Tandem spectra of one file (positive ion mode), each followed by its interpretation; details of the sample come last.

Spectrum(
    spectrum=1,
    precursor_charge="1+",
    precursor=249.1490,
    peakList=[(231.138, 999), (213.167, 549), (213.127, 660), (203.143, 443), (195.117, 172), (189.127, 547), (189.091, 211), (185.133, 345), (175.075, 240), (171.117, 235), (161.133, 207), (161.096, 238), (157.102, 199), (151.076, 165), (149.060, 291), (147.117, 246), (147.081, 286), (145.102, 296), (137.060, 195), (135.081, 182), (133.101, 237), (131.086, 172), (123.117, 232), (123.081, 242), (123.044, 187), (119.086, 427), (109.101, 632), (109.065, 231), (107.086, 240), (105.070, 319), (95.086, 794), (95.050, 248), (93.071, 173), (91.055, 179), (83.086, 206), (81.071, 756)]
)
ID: [M+H]+ of C15H20O3. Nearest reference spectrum parthenolide, C=C1C(=O)OC2C1CCC(C)=CCCC1(C)OC21; the fit is partial, so an isomer is as likely. Could also be Damsin (C=C1C(=O)OC2C1CCC(C)C1CCC(=O)C12C). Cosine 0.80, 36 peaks. tR 488 s.
Assigned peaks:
- 81.071: C6H9+ (C9H12O3 lost)
- 91.055: C7H7+ (C8H14O3 lost)
- 93.071: C7H9+ (C8H12O3 lost)
- 95.086: C7H11+ (C8H10O3 lost)
- 105.070: C8H9+ (C7H12O3 lost)
- 107.086: C8H11+ (C7H10O3 lost)
- 109.065: C7H9O+ (C8H12O2 lost)
- 109.101: C8H13+ (C7H8O3 lost)
- 119.086: C9H11+ (C6H10O3 lost)
- 123.081: C8H11O+ (C7H10O2 lost)
- 131.086: C10H11+ (C5H10O3 lost)
- 133.101: C10H13+ (C5H8O3 lost)
- 137.060: C8H9O2+ (C7H12O lost)
- 145.102: C11H13+ (C4H8O3 lost)
- 147.081: C10H11O+ (C5H10O2 lost)
- 147.117: C11H15+ (C4H6O3 lost)
- 151.076: C9H11O2+ (C6H10O lost)
- 157.102: C12H13+ (C3H8O3 lost)
- 161.096: C11H13O+ (C4H8O2 lost)
- 161.133: C12H17+ (C3H4O3 lost)
- 171.117: C13H15+ (C2H6O3 lost)
- 175.075: C11H11O2+ (C4H10O lost)
- 185.133: C14H17+ (CH2O2 + H2O lost)
- 189.091: C12H13O2+ (C3H8O lost)
- 189.127: C13H17O+ (C2H4O2 lost)
- 195.117: C15H15+ (3 H2O lost)
- 203.143: C14H19O+ (CH2O2 lost)
- 213.127: C15H17O+ (2 H2O lost)
- 231.138: C15H19O2+ (H2O lost)

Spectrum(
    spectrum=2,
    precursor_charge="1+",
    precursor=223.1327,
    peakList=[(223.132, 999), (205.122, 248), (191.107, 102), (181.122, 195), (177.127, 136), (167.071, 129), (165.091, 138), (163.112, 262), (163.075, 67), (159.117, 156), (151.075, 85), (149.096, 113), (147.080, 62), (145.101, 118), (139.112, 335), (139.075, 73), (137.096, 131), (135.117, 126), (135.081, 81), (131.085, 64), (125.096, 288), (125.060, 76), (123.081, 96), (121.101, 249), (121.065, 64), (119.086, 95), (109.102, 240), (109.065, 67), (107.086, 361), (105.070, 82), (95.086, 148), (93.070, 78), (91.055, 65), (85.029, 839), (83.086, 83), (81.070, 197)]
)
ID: Ion formula C13H19O3+; adduct and structure open. tR 485 s.
Assigned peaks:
- 81.070: C6H9+ (C7H10O3 lost)
- 83.086: C6H11+ (C7H8O3 lost)
- 85.029: C4H5O2+ (C9H14O lost)
- 91.055: C7H7+ (C6H12O3 lost)
- 93.070: C7H9+ (C6H10O3 lost)
- 95.086: C7H11+ (C6H8O3 lost)
- 105.070: C8H9+ (C5H10O3 lost)
- 107.086: C8H11+ (C5H8O3 lost)
- 109.065: C7H9O+ (C6H10O2 lost)
- 109.102: C8H13+ (C5H6O3 lost)
- 119.086: C9H11+ (C4H8O3 lost)
- 121.065: C8H9O+ (C5H10O2 lost)
- 121.101: C9H13+ (C4H6O3 lost)
- 123.081: C8H11O+ (C5H8O2 lost)
- 125.060: C7H9O2+ (C6H10O lost)
- 125.096: C8H13O+ (C5H6O2 lost)
- 131.085: C10H11+ (C3H8O3 lost)
- 135.081: C9H11O+ (C4H8O2 lost)
- 135.117: C10H15+ (C3H4O3 lost)
- 137.096: C9H13O+ (C4H6O2 lost)
- 139.075: C8H11O2+ (C5H8O lost)
- 139.112: C9H15O+ (C4H4O2 lost)
- 145.101: C11H13+ (C2H6O3 lost)
- 147.080: C10H11O+ (C3H8O2 lost)
- 149.096: C10H13O+ (C3H6O2 lost)
- 151.075: C9H11O2+ (C4H8O lost)
- 159.117: C12H15+ (CH2O2 + H2O lost)
- 163.075: C10H11O2+ (C3H8O lost)
- 163.112: C11H15O+ (C2H4O2 lost)
- 165.091: C10H13O2+ (C3H6O lost)
- 167.071: C9H11O3+ (C4H8 lost)
- 177.127: C12H17O+ (CH2O2 lost)
- 181.122: C11H17O2+ (C2H2O lost)
- 191.107: C12H15O2+ (CH4O lost)
- 205.122: C13H17O2+ (H2O lost)
- 223.132: C13H19O3+ (precursor)

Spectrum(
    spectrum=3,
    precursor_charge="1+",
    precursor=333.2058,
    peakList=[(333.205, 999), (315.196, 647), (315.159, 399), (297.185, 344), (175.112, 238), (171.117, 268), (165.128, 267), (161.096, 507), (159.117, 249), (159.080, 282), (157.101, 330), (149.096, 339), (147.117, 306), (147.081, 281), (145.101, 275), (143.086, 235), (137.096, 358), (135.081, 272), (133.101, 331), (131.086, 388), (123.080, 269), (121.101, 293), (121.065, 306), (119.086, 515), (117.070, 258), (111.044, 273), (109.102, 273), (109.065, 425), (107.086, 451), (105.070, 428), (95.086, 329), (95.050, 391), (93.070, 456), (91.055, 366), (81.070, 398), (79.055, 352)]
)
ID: Level 3: related to the [M+H]+ ion of Trestolone, CC1C=C2CC(=O)CCC2C2CCC3(C)C(O)CCC3C12, with +CO2 (+43.9898 Da). That gives C20H28O4 ([M+H]+). The scaffold is a hypothesis. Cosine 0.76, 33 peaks. tR 485 s.
Assigned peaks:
- 79.055: C6H7+
- 81.070: C6H9+
- 91.055: C7H7+
- 93.070: C7H9+
- 95.050: C6H7O+
- 95.086: C7H11+
- 105.070: C8H9+
- 107.086: C8H11+
- 109.065: C7H9O+
- 109.102: C8H13+
- 111.044: C6H7O2+
- 117.070: C9H9+
- 119.086: C9H11+
- 121.101: C9H13+
- 123.080: C8H11O+
- 131.086: C10H11+
- 133.101: C10H13+
- 137.096: C9H13O+ (C11H16O3 lost)
- 143.086: C11H11+ (C9H18O4 lost)
- 145.101: C11H13+ (C9H16O4 lost)
- 147.117: C11H15+ (C9H14O4 lost)
- 149.096: C10H13O+ (C10H16O3 lost)
- 157.101: C12H13+ (C8H16O4 lost)
- 159.117: C12H15+ (C8H14O4 lost)
- 161.096: C11H13O+ (C9H16O3 lost)
- 171.117: C13H15+ (C7H14O4 lost)
- 175.112: C12H15O+ (C8H14O3 lost)
- 297.185: C20H25O2+ (2 H2O lost)
- 315.196: C20H27O3+ (H2O lost)
- 333.205: C20H29O4+ (precursor)

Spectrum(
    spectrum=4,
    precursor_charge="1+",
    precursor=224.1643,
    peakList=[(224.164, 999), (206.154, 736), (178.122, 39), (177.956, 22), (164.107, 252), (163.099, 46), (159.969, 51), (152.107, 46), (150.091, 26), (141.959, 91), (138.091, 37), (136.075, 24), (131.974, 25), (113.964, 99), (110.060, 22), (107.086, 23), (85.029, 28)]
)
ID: C13H22NO2+; most likely C13H21NO2 as [M+H]+. No structure assigned. tR 487 s.
Assigned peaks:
- 138.091: C8H12NO+ (C5H10O lost)
- 152.107: C9H14NO+ (C4H8O lost)
- 164.107: C10H14NO+ (C3H8O lost)
- 178.122: C11H16NO+ (C2H6O lost)
- 206.154: C13H20NO+ (H2O lost)
- 224.164: C13H22NO2+ (precursor)

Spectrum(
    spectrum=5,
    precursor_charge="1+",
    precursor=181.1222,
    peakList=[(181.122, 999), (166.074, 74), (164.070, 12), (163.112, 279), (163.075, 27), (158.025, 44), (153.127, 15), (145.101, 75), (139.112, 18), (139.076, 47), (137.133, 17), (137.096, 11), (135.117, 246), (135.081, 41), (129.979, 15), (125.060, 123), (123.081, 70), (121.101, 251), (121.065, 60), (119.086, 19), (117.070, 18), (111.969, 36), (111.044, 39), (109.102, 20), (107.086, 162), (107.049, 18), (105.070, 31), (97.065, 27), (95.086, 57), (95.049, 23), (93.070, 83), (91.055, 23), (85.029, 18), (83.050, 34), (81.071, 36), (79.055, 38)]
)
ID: Formula C11H16O2, ion [M+H]+. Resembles Dihydroactinidiolide (CC1(C)CCCC2(C)OC(=O)C=C12) but not peak for peak; possibly an isomer. Class: Organoheterocyclic compounds > Benzofurans. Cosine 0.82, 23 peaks. Possibly an in-source product of scan 2. tR 485 s.
Assigned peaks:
- 79.055: C6H7+ (C5H10O2 lost)
- 81.071: C6H9+ (C5H8O2 lost)
- 91.055: C7H7+ (C4H10O2 lost)
- 93.070: C7H9+ (C4H8O2 lost)
- 95.086: C7H11+ (C4H6O2 lost)
- 97.065: C6H9O+ (C5H8O lost)
- 105.070: C8H9+ (C3H8O2 lost)
- 107.049: C7H7O+ (C4H10O lost)
- 107.086: C8H11+ (C3H6O2 lost)
- 109.102: C8H13+ (C3H4O2 lost)
- 111.044: C6H7O2+ (C5H10 lost)
- 119.086: C9H11+ (C2H6O2 lost)
- 121.065: C8H9O+ (C3H8O lost)
- 121.101: C9H13+ (C2H4O2 lost)
- 123.081: C8H11O+ (C3H6O lost)
- 125.060: C7H9O2+ (C4H8 lost)
- 135.117: C10H15+ (CH2O2 lost)
- 137.133: C10H17+ (CO2 lost)
- 139.076: C8H11O2+ (C3H6 lost)
- 145.101: C11H13+ (2 H2O lost)
- 153.127: C10H17O+ (CO lost)
- 163.112: C11H15O+ (H2O lost)
- 181.122: C11H17O2+ (precursor)

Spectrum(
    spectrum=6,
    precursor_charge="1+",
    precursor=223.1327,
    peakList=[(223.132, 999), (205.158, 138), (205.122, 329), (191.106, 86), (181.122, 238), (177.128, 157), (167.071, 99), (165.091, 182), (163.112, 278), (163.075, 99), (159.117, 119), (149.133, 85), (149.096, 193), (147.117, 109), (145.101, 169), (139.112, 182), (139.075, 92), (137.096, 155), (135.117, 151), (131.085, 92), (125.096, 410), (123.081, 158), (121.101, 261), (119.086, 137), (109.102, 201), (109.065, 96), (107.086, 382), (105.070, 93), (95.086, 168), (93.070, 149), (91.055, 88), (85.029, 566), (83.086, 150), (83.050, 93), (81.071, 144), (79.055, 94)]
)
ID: Ion formula C13H19O3+; adduct and structure open. tR 491 s.
Assigned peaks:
- 79.055: C6H7+ (C7H12O3 lost)
- 81.071: C6H9+ (C7H10O3 lost)
- 83.050: C5H7O+ (C8H12O2 lost)
- 83.086: C6H11+ (C7H8O3 lost)
- 85.029: C4H5O2+ (C9H14O lost)
- 91.055: C7H7+ (C6H12O3 lost)
- 93.070: C7H9+ (C6H10O3 lost)
- 95.086: C7H11+ (C6H8O3 lost)
- 105.070: C8H9+ (C5H10O3 lost)
- 107.086: C8H11+ (C5H8O3 lost)
- 109.065: C7H9O+ (C6H10O2 lost)
- 109.102: C8H13+ (C5H6O3 lost)
- 119.086: C9H11+ (C4H8O3 lost)
- 121.101: C9H13+ (C4H6O3 lost)
- 123.081: C8H11O+ (C5H8O2 lost)
- 125.096: C8H13O+ (C5H6O2 lost)
- 131.085: C10H11+ (C3H8O3 lost)
- 135.117: C10H15+ (C3H4O3 lost)
- 137.096: C9H13O+ (C4H6O2 lost)
- 139.075: C8H11O2+ (C5H8O lost)
- 139.112: C9H15O+ (C4H4O2 lost)
- 145.101: C11H13+ (C2H6O3 lost)
- 147.117: C11H15+ (C2H4O3 lost)
- 149.096: C10H13O+ (C3H6O2 lost)
- 149.133: C11H17+ (C2H2O3 lost)
- 159.117: C12H15+ (CH2O2 + H2O lost)
- 163.075: C10H11O2+ (C3H8O lost)
- 163.112: C11H15O+ (C2H4O2 lost)
- 165.091: C10H13O2+ (C3H6O lost)
- 167.071: C9H11O3+ (C4H8 lost)
- 177.128: C12H17O+ (CH2O2 lost)
- 181.122: C11H17O2+ (C2H2O lost)
- 191.106: C12H15O2+ (CH4O lost)
- 205.122: C13H17O2+ (H2O lost)
- 223.132: C13H19O3+ (precursor)

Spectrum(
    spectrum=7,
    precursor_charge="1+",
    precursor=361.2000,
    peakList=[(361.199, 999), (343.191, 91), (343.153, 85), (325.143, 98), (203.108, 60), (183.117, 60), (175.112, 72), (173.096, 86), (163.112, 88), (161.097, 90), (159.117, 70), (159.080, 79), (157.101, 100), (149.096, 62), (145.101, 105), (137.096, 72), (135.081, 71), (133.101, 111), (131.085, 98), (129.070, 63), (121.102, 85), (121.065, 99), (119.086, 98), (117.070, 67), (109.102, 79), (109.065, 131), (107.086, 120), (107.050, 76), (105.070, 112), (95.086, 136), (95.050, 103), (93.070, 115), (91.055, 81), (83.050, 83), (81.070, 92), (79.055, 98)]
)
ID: Ion formula C21H29O5+; adduct and structure open. tR 486 s.
Assigned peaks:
- 79.055: C6H7+
- 81.070: C6H9+
- 83.050: C5H7O+
- 91.055: C7H7+
- 93.070: C7H9+
- 95.050: C6H7O+
- 95.086: C7H11+
- 105.070: C8H9+
- 107.050: C7H7O+
- 107.086: C8H11+
- 109.065: C7H9O+
- 109.102: C8H13+
- 117.070: C9H9+
- 119.086: C9H11+
- 121.065: C8H9O+
- 121.102: C9H13+
- 129.070: C10H9+
- 131.085: C10H11+
- 133.101: C10H13+
- 135.081: C9H11O+
- 137.096: C9H13O+
- 145.101: C11H13+
- 149.096: C10H13O+
- 157.101: C12H13+
- 159.080: C11H11O+
- 159.117: C12H15+
- 161.097: C11H13O+
- 163.112: C11H15O+ (C10H14O4 lost)
- 173.096: C12H13O+ (C9H16O4 lost)
- 175.112: C12H15O+ (C9H14O4 lost)
- 183.117: C14H15+ (C7H14O5 lost)
- 203.108: C13H15O2+ (C8H14O3 lost)
- 343.191: C21H27O4+ (H2O lost)
- 361.199: C21H29O5+ (precursor)

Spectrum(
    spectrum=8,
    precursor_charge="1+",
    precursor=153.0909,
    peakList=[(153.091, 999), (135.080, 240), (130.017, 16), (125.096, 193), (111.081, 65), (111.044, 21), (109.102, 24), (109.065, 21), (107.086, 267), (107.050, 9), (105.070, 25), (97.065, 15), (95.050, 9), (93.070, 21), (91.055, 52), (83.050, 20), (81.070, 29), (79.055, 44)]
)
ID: Ion formula C9H13O2+; adduct and structure open. tR 493 s.
Assigned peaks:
- 79.055: C6H7+ (C3H6O2 lost)
- 81.070: C6H9+ (C3H4O2 lost)
- 83.050: C5H7O+ (C4H6O lost)
- 91.055: C7H7+ (C2H6O2 lost)
- 93.070: C7H9+ (C2H4O2 lost)
- 97.065: C6H9O+ (C3H4O lost)
- 105.070: C8H9+ (CH4O2 lost)
- 107.086: C8H11+ (CH2O2 lost)
- 109.065: C7H9O+ (C2H4O lost)
- 109.102: C8H13+ (CO2 lost)
- 111.044: C6H7O2+ (C3H6 lost)
- 111.081: C7H11O+ (C2H2O lost)
- 125.096: C8H13O+ (CO lost)
- 135.080: C9H11O+ (H2O lost)
- 153.091: C9H13O2+ (precursor)

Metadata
Source given for the study: environmental samples
Mass spectrometer: Q Exactive
Study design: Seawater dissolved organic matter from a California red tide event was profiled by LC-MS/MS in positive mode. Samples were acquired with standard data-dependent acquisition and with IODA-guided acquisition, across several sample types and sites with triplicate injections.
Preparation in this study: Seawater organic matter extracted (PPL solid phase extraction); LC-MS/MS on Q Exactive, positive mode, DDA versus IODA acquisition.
This injection: material: seawater dissolved organic matter; method: IODA acquisition, positive mode
Study: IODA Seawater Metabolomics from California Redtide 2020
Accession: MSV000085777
